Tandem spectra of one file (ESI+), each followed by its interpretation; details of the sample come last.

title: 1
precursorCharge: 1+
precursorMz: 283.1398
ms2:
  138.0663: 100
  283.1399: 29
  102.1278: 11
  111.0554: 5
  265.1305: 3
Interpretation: Likely formula C12H18N4O4 ([M+H]+, ion C12H19N4O4+). Retention 0.7 min.
Peaks: m/z 283.1399 precursor | m/z 138.0663 C6H8N3O+ | m/z 111.0554 C5H7N2O+ | m/z 102.1278 C6H16N+

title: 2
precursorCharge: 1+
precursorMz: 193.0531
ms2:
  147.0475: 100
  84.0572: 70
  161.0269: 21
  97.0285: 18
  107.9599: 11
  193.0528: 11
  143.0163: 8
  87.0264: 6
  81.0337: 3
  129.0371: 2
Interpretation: Likely formula C7H12O4S ([M+H]+, ion C7H13O4S+). Retention 0.7 min.
Peaks: m/z 193.0528 precursor | m/z 161.0269 C6H9O3S+ | m/z 147.0475 C6H11O2S+ | m/z 143.0163 C6H7O2S+ | m/z 97.0285 C5H5O2+ | m/z 87.0264 C4H7S+

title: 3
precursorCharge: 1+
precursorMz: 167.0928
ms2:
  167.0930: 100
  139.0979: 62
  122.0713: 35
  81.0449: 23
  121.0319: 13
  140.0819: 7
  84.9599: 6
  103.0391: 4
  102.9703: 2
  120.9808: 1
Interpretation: Likely formula C7H10N4O ([M+H]+, ion C7H11N4O+). Retention 0.8 min.
Structure candidates for C7H10N4O [M+H]+, most likely first: 0.38 4-amino-5-formamidomethyl-2-methylpyrimidine, Cc1ncc(CNC=O)c(N)n1 | 0.62 other
Peaks: m/z 167.0930 precursor | m/z 140.0819 C6H10N3O+ | m/z 139.0979 C6H11N4+ | m/z 122.0713 C6H8N3+ | m/z 81.0449 C4H5N2+

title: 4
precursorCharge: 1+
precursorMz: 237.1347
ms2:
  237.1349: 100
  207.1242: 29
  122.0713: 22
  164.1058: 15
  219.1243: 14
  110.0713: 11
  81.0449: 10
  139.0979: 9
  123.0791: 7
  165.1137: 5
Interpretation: Ion formula C11H17N4O2+; adduct and structure open. Retention 0.9 min.
Peaks: m/z 237.1349 precursor | m/z 219.1243 C11H15N4O+ | m/z 207.1242 C10H15N4O+ | m/z 165.1137 C8H13N4+ | m/z 164.1058 C8H12N4+• | m/z 139.0979 C6H11N4+ | m/z 123.0791 C6H9N3+• | m/z 122.0713 C6H8N3+ | m/z 110.0713 C5H8N3+ | m/z 81.0449 C4H5N2+

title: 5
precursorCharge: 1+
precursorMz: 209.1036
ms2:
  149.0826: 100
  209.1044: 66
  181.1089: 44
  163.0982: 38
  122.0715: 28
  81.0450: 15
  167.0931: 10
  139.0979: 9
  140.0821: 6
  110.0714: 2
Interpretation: Ion formula C9H13N4O2+; adduct and structure open. Retention 0.9 min.
Peaks: m/z 209.1044 precursor | m/z 181.1089 C8H13N4O+ | m/z 167.0931 C7H11N4O+ | m/z 163.0982 C8H11N4+ | m/z 149.0826 C7H9N4+ | m/z 140.0821 C6H10N3O+ | m/z 139.0979 C6H11N4+ | m/z 122.0715 C6H8N3+ | m/z 81.0450 C4H5N2+

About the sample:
Sample origin: Pseudo-nitzschia galaxiae
MS platform: Q-Exactive
Material: culture dissolved organic matter
Extract: filtered (DOM)
Dataset: Pseudonitzschia Metabolomes
Keywords: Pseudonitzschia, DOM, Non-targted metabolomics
